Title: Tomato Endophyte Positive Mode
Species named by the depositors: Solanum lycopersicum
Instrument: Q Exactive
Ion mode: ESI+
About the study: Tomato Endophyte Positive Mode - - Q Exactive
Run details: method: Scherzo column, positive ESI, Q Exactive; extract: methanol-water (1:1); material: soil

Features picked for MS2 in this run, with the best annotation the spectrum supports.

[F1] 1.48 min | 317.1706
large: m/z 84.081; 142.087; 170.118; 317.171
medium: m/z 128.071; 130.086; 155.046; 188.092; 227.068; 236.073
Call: The ion is C14H25N2O6+. Estimated probability 0.99.
Peaks:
- 317.171: C14H25N2O6+ (precursor)
- 188.092: C8H14NO4+
- 170.118: C9H16NO2+
- 142.087: C7H12NO2+
- 130.086: C6H12NO2+
- 128.071: C6H10NO2+
- 84.081: C5H10N+

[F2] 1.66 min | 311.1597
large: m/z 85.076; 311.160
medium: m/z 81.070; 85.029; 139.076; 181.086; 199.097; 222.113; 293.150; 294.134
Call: Ion formula probably C15H23N2O5+. Estimated probability 0.61.
Peaks:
- 311.160: C15H23N2O5+ (precursor)
- 294.134: C15H20NO5+ (loss of NH3)
- 293.150: C15H21N2O4+ (loss of H2O)
- 222.113: C12H16NO3+ (loss of C3H7NO2)
- 199.097: C10H15O4+
- 181.086: C10H13O3+
- 139.076: C8H11O2+
- 85.076: C4H9N2+
- 85.029: C4H5O2+
- 81.070: C6H9+

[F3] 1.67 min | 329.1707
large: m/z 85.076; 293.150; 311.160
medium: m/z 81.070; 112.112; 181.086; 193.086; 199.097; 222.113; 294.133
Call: Likely formula C15H24N2O6 ([M+H]+, ion C15H25N2O6+). Estimated probability 0.85.
Peaks:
- 311.160: C15H23N2O5+ (loss of H2O)
- 294.133: C15H20NO5+ (loss of H2O + NH3)
- 293.150: C15H21N2O4+ (loss of 2 H2O)
- 222.113: C12H16NO3+
- 199.097: C10H15O4+
- 193.086: C11H13O3+
- 181.086: C10H13O3+
- 112.112: C7H14N+
- 85.076: C4H9N2+
- 81.070: C6H9+

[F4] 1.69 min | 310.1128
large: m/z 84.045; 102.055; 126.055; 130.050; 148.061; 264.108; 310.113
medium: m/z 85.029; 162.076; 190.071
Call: Likely formula C11H19NO9 ([M+H]+, ion C11H20NO9+). Estimated probability 0.77.
Peaks:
- 310.113: C11H20NO9+ (precursor)
- 264.108: C10H18NO7+ (loss of CH2O2)
- 190.071: C7H12NO5+
- 162.076: C6H12NO4+
- 148.061: C5H10NO4+
- 130.050: C5H8NO3+
- 126.055: C6H8NO2+
- 102.055: C4H8NO2+
- 85.029: C4H5O2+
- 84.045: C4H6NO+
Candidates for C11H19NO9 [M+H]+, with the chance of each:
- O=CC(NC(CCC(=O)O)C(=O)O)C(O)C(O)C(O)CO: 0.11
- none of these: 0.89

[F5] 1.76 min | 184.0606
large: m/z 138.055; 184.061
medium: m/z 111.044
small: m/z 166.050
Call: The ion is C8H10NO4+. Estimated probability 1.00.
Peaks:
- 184.061: C8H10NO4+ (precursor)
- 166.050: C8H8NO3+ (loss of H2O)
- 138.055: C7H8NO2+ (loss of CH2O2)
- 111.044: C6H7O2+ (loss of C2H3NO2)

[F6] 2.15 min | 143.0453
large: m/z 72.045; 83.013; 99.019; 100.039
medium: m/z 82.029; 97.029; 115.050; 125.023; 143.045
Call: The ion is C5H7N2O3+. May be an in-source fragment. Estimated probability 1.00.
Peaks:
- 143.045: C5H7N2O3+ (precursor)
- 115.050: C4H7N2O2+ (loss of CO)
- 100.039: C4H6NO2+ (loss of HNCO)
- 99.019: C3H3N2O2+ (loss of C2H4O)
- 83.013: C4H3O2+ (loss of CH4N2O)
- 82.029: C4H4NO+ (loss of CH3NO2)
- 72.045: C3H6NO+ (loss of C2HNO2)

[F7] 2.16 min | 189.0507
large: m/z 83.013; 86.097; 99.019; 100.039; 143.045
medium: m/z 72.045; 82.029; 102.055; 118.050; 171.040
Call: Likely formula C6H8N2O5 ([M+H]+, ion C6H9N2O5+). Estimated probability 0.83.
Peaks:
- 171.040: C6H7N2O4+ (loss of H2O)
- 143.045: C5H7N2O3+ (loss of CH2O2)
- 118.050: C4H8NO3+ (loss of C2HNO2)
- 102.055: C4H8NO2+ (loss of C2HNO3)
- 100.039: C4H6NO2+ (loss of C2H3NO3)
- 99.019: C3H3N2O2+ (loss of C3H6O3)
- 83.013: C4H3O2+
- 82.029: C4H4NO+
- 72.045: C3H6NO+
Candidates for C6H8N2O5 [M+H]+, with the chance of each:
- O=C1NC(=O)C(CC(O)C(=O)O)N1 (in silico): 0.18
- none of these: 0.82

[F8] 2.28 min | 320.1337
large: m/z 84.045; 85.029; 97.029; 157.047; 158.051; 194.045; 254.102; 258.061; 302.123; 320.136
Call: The ion is C13H22NO8+. Estimated probability 0.99.
Peaks:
- 320.136: C13H22NO8+ (precursor)
- 302.123: C13H20NO7+ (loss of H2O)
- 258.061: C10H12NO7+ (loss of C3H10O)
- 254.102: C12H16NO5+ (loss of CH6O3)
- 97.029: C5H5O2+
- 85.029: C4H5O2+
- 84.045: C4H6NO+

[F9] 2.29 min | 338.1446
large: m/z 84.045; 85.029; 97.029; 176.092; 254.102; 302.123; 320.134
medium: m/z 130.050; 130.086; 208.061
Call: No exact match. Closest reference: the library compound, O=CC(NC(CCC(=O)O)C(=O)O)C(O)C(O)C(O)CO ([M+H]+ 310.1133), shifted by +28.0313 (+C2H4). So [M+H]+ of C13H23NO9. The link is tentative.
Peaks:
- 320.134: C13H22NO8+ (loss of H2O)
- 302.123: C13H20NO7+ (loss of 2 H2O)
- 254.102: C12H16NO5+ (loss of CH8O4)
- 208.061: C10H10NO4+
- 176.092: C7H14NO4+
- 130.086: C6H12NO2+
- 130.050: C5H8NO3+
- 97.029: C5H5O2+
- 85.029: C4H5O2+
- 84.045: C4H6NO+

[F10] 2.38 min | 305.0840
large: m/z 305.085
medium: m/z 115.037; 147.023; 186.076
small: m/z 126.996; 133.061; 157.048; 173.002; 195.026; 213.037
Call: Likely formula C10H18O9 ([M+Na]+, ion C10H18NaO9+). Estimated probability 0.97.
Peaks:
- 305.085: C10H18NaO9+ (precursor)
- 213.037: C7H10NaO6+ (loss of C3H8O3)
- 157.048: C5H10NaO4+
- 115.037: C3H8NaO3+

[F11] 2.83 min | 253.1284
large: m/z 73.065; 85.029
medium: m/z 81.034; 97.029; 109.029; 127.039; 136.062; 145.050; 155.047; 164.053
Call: Likely formula C10H20O7 ([M+H]+, ion C10H21O7+). Estimated probability 0.96.
Peaks:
- 127.039: C6H7O3+
- 109.029: C6H5O2+
- 97.029: C5H5O2+
- 85.029: C4H5O2+
- 81.034: C5H5O+
- 73.065: C4H9O+

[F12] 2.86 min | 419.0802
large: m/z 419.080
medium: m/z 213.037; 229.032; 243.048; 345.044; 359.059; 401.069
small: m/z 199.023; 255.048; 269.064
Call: Likely formula C14H20O13 ([M+Na]+, ion C14H20NaO13+). Estimated probability 0.93.
Peaks:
- 419.080: C14H20NaO13+ (precursor)
- 401.069: C14H18NaO12+ (loss of H2O)
- 359.059: C12H16NaO11+ (loss of C2H4O2)
- 345.044: C11H14NaO11+ (loss of C3H6O2)
- 269.064: C10H14NaO7+
- 255.048: C9H12NaO7+
- 243.048: C8H12NaO7+
- 229.032: C7H10NaO7+
- 213.037: C7H10NaO6+
- 199.023: C6H8NaO6+

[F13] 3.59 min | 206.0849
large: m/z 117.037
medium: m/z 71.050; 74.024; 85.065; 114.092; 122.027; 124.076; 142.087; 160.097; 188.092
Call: Likely formula C8H15NO3S ([M+H]+, ion C8H16NO3S+). Likely class: Carboxylic acids and derivatives. Estimated probability 0.85.
Peaks:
- 160.097: C7H14NO3+ (loss of CH2S)
- 142.087: C7H12NO2+ (loss of CH4OS)
- 124.076: C7H10NO+ (loss of CH6O2S)
- 122.027: C3H8NO2S+ (loss of C5H8O)
- 117.037: C5H9OS+ (loss of C3H7NO2)
- 114.092: C6H12NO+ (loss of C2H4O2S)
- 85.065: C5H9O+
- 74.024: C2H4NO2+
- 71.050: C4H7O+
Candidates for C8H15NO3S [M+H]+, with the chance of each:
- CCC(=O)CCSCC(N)C(=O)O (in silico): 0.20
- none of these: 0.80

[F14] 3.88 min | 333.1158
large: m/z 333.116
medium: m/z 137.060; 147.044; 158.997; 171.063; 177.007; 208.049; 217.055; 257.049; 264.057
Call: Likely formula C12H22O9 ([M+Na]+, ion C12H22NaO9+). Estimated probability 1.00.
Peaks:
- 333.116: C12H22NaO9+ (precursor)
- 217.055: C5H13O9+
- 171.063: C6H12NaO4+
- 147.044: C9H7O2+
- 137.060: C8H9O2+

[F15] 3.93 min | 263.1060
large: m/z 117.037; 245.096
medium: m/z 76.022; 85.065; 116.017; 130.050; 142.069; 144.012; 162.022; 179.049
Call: Likely formula C10H18N2O4S ([M+H]+, ion C10H19N2O4S+). Estimated probability 0.96.
Peaks:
- 245.096: C10H17N2O3S+ (loss of H2O)
- 179.049: C5H11N2O3S+ (loss of C5H8O)
- 162.022: C5H8NO3S+
- 144.012: C5H6NO2S+
- 142.069: C7H12NS+
- 130.050: C5H8NO3+
- 117.037: C5H9OS+
- 116.017: C4H6NOS+
- 85.065: C5H9O+
- 76.022: C2H6NS+

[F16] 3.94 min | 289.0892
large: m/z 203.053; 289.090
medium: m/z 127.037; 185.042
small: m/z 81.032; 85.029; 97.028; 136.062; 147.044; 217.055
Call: Likely formula C10H18O8 ([M+Na]+, ion C10H18NaO8+). Estimated probability 0.96.
Peaks:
- 289.090: C10H18NaO8+ (precursor)
- 203.053: C6H12NaO6+ (loss of C4H6O2)
- 185.042: C6H10NaO5+
- 147.044: C9H7O2+
- 127.037: C4H8NaO3+
- 97.028: C5H5O2+
- 85.029: C4H5O2+
- 81.032: C3H6NaO+
Candidates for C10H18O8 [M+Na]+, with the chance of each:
- CC(C)(OC1OC(CO)C(O)C(O)C1O)C(=O)O: 0.46
- CC(C)(O)C(=O)OC1OC(CO)C(O)C(O)C1O (in silico): 0.04
- none of these: 0.50

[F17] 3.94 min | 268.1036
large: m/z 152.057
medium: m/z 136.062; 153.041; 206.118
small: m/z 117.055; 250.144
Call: Likely formula C10H13N5O4 ([M+H]+, ion C10H14N5O4+). Estimated probability 0.98.
Peaks:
- 153.041: C5H5N4O2+
- 152.057: C5H6N5O+
- 136.062: C5H6N5+
- 117.055: C5H9O3+
Candidates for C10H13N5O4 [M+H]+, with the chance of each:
- 2'-Deoxyguanosine, N=c1nc(O)c2ncn(C3CC(O)C(CO)O3)c2[nH]1: 0.10
- Nc1nc(=O)c2ncn(C3OC(CO)CC3O)c2[nH]1: 0.04
- none of these: 0.86

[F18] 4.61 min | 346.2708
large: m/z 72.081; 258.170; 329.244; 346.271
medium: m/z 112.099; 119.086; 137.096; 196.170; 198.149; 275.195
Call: Ion formula probably C17H36N3O4+. Estimated probability 0.51.
Peaks:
- 346.271: C17H36N3O4+ (precursor)
- 329.244: C17H33N2O4+ (loss of NH3)
- 258.170: C13H24NO4+ (loss of C4H12N2)
- 198.149: C11H20NO2+
- 196.170: C12H22NO+
- 137.096: C9H13O+
- 119.086: C9H11+
- 72.081: C4H10N+

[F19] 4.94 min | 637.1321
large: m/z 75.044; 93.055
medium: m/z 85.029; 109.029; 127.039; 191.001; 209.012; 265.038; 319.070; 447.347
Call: The ion is C18H37O20S2+. Estimated probability 0.98.
Peaks:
- 319.070: C9H19O10S+
- 265.038: C9H13O7S+
- 209.012: C6H9O6S+
- 191.001: C6H7O5S+
- 127.039: C6H7O3+
- 109.029: C6H5O2+
- 93.055: C3H9O3+
- 85.029: C4H5O2+
- 75.044: C3H7O2+
Candidates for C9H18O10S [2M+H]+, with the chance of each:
- O=S(=O)(O)CC1OC(OCC(O)CO)C(O)C(O)C1O: 0.30
- O=S(=O)(O)CC1OC(OC(CO)CO)C(O)C(O)C1O: 0.13
- none of these: 0.57

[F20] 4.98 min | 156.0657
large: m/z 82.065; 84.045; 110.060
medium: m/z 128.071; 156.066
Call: The ion is C7H10NO3+. May be an in-source fragment. Estimated probability 1.00.
Peaks:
- 156.066: C7H10NO3+ (precursor)
- 128.071: C6H10NO2+ (loss of CO)
- 110.060: C6H8NO+ (loss of CH2O2)
- 84.045: C4H6NO+ (loss of C3H4O2)
- 82.065: C5H8N+ (loss of C2H2O3)

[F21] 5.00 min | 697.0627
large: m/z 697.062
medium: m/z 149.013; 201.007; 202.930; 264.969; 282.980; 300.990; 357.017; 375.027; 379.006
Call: Not annotated.

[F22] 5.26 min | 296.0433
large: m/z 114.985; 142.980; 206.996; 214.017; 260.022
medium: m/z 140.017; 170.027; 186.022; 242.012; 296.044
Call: Likely formula C9H13NO8S ([M+H]+, ion C9H14NO8S+). Estimated probability 0.83.
Peaks:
- 296.044: C9H14NO8S+ (precursor)
- 260.022: C9H10NO6S+ (loss of 2 H2O)
- 242.012: C9H8NO5S+ (loss of 3 H2O)
- 214.017: C8H8NO4S+ (loss of CH6O4)
- 206.996: C6H7O6S+ (loss of C3H7NO2)
- 186.022: C7H8NO3S+
- 170.027: C7H8NO2S+
- 142.980: C5H3O3S+
- 140.017: C6H6NOS+
- 114.985: C4H3O2S+
Candidates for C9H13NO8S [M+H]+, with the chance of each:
- NC(CSC(C(=O)O)C(CC(=O)O)C(=O)O)C(=O)O (in silico): 0.21
- none of these: 0.79

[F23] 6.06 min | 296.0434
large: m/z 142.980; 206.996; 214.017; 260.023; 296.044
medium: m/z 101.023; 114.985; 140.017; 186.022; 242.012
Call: Likely formula C9H13NO8S ([M+H]+, ion C9H14NO8S+). Estimated probability 0.83.
Peaks:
- 296.044: C9H14NO8S+ (precursor)
- 260.023: C9H10NO6S+ (loss of 2 H2O)
- 242.012: C9H8NO5S+ (loss of 3 H2O)
- 214.017: C8H8NO4S+ (loss of CH6O4)
- 206.996: C6H7O6S+ (loss of C3H7NO2)
- 186.022: C7H8NO3S+
- 142.980: C5H3O3S+
- 140.017: C6H6NOS+
- 114.985: C4H3O2S+
- 101.023: C4H5O3+
Candidates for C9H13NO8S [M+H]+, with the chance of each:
- NC(CSC(C(=O)O)C(CC(=O)O)C(=O)O)C(=O)O (in silico): 0.21
- none of these: 0.79

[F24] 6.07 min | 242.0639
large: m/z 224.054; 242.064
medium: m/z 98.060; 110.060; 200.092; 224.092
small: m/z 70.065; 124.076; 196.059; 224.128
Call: The ion is C8H13NNaO6+. Estimated probability 0.92.
Peaks:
- 242.064: C8H13NNaO6+ (precursor)
- 224.054: C8H11NNaO5+ (loss of H2O)
- 196.059: C7H11NNaO4+ (loss of CH2O2)
- 124.076: C7H10NO+
- 110.060: C6H8NO+
- 98.060: C5H8NO+
- 70.065: C4H8N+

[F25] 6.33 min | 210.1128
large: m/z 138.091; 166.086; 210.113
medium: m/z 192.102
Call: The ion is C11H16NO3+. Estimated probability 1.00.
Peaks:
- 210.113: C11H16NO3+ (precursor)
- 192.102: C11H14NO2+ (loss of H2O)
- 166.086: C9H12NO2+ (loss of C2H4O)
- 138.091: C8H12NO+ (loss of C3H4O2)
Candidates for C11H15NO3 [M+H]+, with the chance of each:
- p-Lactophenetide, CCOc1ccc(NC(=O)C(C)O)cc1: 0.10
- none of these: 0.90

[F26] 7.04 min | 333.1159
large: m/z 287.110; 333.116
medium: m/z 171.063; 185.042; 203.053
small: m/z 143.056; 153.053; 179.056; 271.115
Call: Likely formula C12H22O9 ([M+Na]+, ion C12H22NaO9+). Estimated probability 0.96.
Peaks:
- 333.116: C12H22NaO9+ (precursor)
- 287.110: C11H20NaO7+ (loss of CH2O2)
- 271.115: C11H20NaO6+ (loss of CH2O3)
- 203.053: C6H12NaO6+
- 185.042: C6H10NaO5+
- 171.063: C6H12NaO4+
- 153.053: C6H10NaO3+

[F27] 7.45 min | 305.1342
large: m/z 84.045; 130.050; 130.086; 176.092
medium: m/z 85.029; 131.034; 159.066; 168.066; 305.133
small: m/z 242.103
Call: Likely formula C12H20N2O7 ([M+H]+, ion C12H21N2O7+). Estimated probability 0.94.
Peaks:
- 305.133: C12H21N2O7+ (precursor)
- 242.103: C11H16NO5+ (loss of CH5NO2)
- 176.092: C7H14NO4+
- 168.066: C8H10NO3+
- 159.066: C7H11O4+
- 131.034: C5H7O4+
- 130.086: C6H12NO2+
- 130.050: C5H8NO3+
- 85.029: C4H5O2+
- 84.045: C4H6NO+
Candidates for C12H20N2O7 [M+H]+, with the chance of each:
- CCOC(=O)CCC(NC(=O)CCC(N)C(=O)O)C(=O)O (in silico): 0.17
- none of these: 0.83

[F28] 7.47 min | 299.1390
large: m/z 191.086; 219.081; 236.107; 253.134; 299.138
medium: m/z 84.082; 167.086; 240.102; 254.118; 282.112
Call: Likely formula C17H18N2O3 ([M+H]+, ion C17H19N2O3+). Estimated probability 0.97.
Peaks:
- 299.138: C17H19N2O3+ (precursor)
- 282.112: C17H16NO3+ (loss of NH3)
- 254.118: C16H16NO2+ (loss of CH3NO)
- 253.134: C16H17N2O+ (loss of CH2O2)
- 240.102: C15H14NO2+ (loss of C2H5NO)
- 236.107: C16H14NO+ (loss of CH5NO2)
- 219.081: C16H11O+ (loss of CH8N2O2)
- 191.086: C15H11+
- 167.086: C13H11+

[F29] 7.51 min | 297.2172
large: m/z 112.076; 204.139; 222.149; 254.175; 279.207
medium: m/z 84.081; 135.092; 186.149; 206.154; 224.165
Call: The ion is C16H29N2O3+. Estimated probability 0.91.
Peaks:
- 279.207: C16H27N2O2+ (loss of H2O)
- 254.175: C14H24NO3+ (loss of C2H5N)
- 224.165: C13H22NO2+ (loss of C3H7NO)
- 222.149: C13H20NO2+ (loss of C3H9NO)
- 206.154: C13H20NO+ (loss of C3H9NO2)
- 204.139: C13H18NO+ (loss of C3H11NO2)
- 186.149: C10H20NO2+
- 135.092: C8H11N2+
- 112.076: C6H10NO+
- 84.081: C5H10N+

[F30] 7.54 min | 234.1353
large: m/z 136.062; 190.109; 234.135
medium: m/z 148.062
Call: Likely formula C11H15N5O ([M+H]+, ion C11H16N5O+). Estimated probability 0.96.
Peaks:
- 234.135: C11H16N5O+ (precursor)
- 190.109: C9H12N5+ (loss of C2H4O)
- 148.062: C6H6N5+ (loss of C5H10O)
- 136.062: C5H6N5+ (loss of C6H10O)

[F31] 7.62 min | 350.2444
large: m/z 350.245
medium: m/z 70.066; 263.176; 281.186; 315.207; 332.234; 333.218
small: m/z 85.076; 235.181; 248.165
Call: Likely formula C19H31N3O3 ([M+H]+, ion C19H32N3O3+). Estimated probability 0.84.
Peaks:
- 350.245: C19H32N3O3+ (precursor)
- 333.218: C19H29N2O3+ (loss of NH3)
- 332.234: C19H30N3O2+ (loss of H2O)
- 315.207: C19H27N2O2+ (loss of H2O + NH3)
- 281.186: C15H25N2O3+ (loss of C4H7N)
- 263.176: C15H23N2O2+ (loss of C4H9NO)
- 248.165: C15H22NO2+
- 235.181: C14H23N2O+
- 85.076: C4H9N2+
- 70.066: C4H8N+

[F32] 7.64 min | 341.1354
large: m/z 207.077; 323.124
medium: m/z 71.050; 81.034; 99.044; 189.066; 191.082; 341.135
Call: Likely formula C15H20N2O7 ([M+H]+, ion C15H21N2O7+). Estimated probability 0.97.
Peaks:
- 341.135: C15H21N2O7+ (precursor)
- 323.124: C15H19N2O6+ (loss of H2O)
- 207.077: C10H11N2O3+
- 191.082: C10H11N2O2+
- 189.066: C10H9N2O2+
- 99.044: C5H7O2+
- 81.034: C5H5O+
- 71.050: C4H7O+

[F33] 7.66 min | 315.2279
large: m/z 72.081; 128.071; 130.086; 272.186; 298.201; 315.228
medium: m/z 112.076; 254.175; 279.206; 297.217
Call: The ion is C16H31N2O4+. Estimated probability 0.94.
Peaks:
- 315.228: C16H31N2O4+ (precursor)
- 298.201: C16H28NO4+ (loss of NH3)
- 297.217: C16H29N2O3+ (loss of H2O)
- 279.206: C16H27N2O2+ (loss of 2 H2O)
- 272.186: C14H26NO4+ (loss of C2H5N)
- 254.175: C14H24NO3+ (loss of C2H7NO)
- 130.086: C6H12NO2+
- 128.071: C6H10NO2+
- 112.076: C6H10NO+
- 72.081: C4H10N+

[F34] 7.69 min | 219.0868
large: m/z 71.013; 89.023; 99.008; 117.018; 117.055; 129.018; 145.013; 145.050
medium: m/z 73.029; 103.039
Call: Likely formula C9H14O6 ([M+H]+, ion C9H15O6+). Estimated probability 0.81.
Peaks:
- 145.050: C6H9O4+ (loss of C3H6O2)
- 145.013: C5H5O5+ (loss of C4H10O)
- 129.018: C5H5O4+ (loss of C4H10O2)
- 117.055: C5H9O3+
- 117.018: C4H5O4+
- 103.039: C4H7O3+
- 99.008: C4H3O3+
- 89.023: C3H5O3+
- 73.029: C3H5O2+
- 71.013: C3H3O2+

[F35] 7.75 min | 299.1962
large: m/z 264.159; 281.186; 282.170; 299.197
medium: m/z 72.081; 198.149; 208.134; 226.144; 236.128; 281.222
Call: The ion is C15H27N2O4+. Estimated probability 0.94.
Peaks:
- 299.197: C15H27N2O4+ (precursor)
- 282.170: C15H24NO4+ (loss of NH3)
- 281.186: C15H25N2O3+ (loss of H2O)
- 264.159: C15H22NO3+ (loss of H2O + NH3)
- 236.128: C13H18NO3+ (loss of C2H9NO)
- 226.144: C12H20NO3+ (loss of C3H7NO)
- 208.134: C12H18NO2+ (loss of C3H9NO2)
- 198.149: C11H20NO2+
- 72.081: C4H10N+

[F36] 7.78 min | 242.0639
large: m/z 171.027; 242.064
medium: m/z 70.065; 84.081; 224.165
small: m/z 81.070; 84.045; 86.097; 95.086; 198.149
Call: Likely formula C8H13NO6 ([M+Na]+, ion C8H13NNaO6+). Another ion of the same compound would help confirm this. Estimated probability 0.91.
Peaks:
- 242.064: C8H13NNaO6+ (precursor)
- 171.027: C5H8NaO5+ (loss of C3H5NO)
- 95.086: C7H11+
- 86.097: C5H12N+
- 84.081: C5H10N+
- 84.045: C4H6NO+
- 81.070: C6H9+
- 70.065: C4H8N+

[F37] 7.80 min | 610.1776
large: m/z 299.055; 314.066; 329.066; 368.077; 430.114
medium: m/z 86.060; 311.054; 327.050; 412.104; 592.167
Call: The ion is C27H32NO15+. Estimated probability 0.98.
Peaks:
- 592.167: C27H30NO14+ (loss of H2O)
- 430.114: C21H20NO9+
- 412.104: C21H18NO8+
- 368.077: C19H14NO7+
- 329.066: C17H13O7+
- 327.050: C17H11O7+
- 314.066: C16H12NO6+
- 311.054: C17H11O6+
- 299.055: C16H11O6+
- 86.060: C4H8NO+

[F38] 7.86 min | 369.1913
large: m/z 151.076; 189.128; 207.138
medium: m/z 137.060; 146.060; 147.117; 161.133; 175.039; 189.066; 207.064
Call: The ion is C19H29O7+. Estimated probability 0.99.
Peaks:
- 207.138: C13H19O2+
- 189.128: C13H17O+
- 175.039: C10H7O3+
- 161.133: C12H17+
- 151.076: C9H11O2+
- 147.117: C11H15+
- 137.060: C8H9O2+
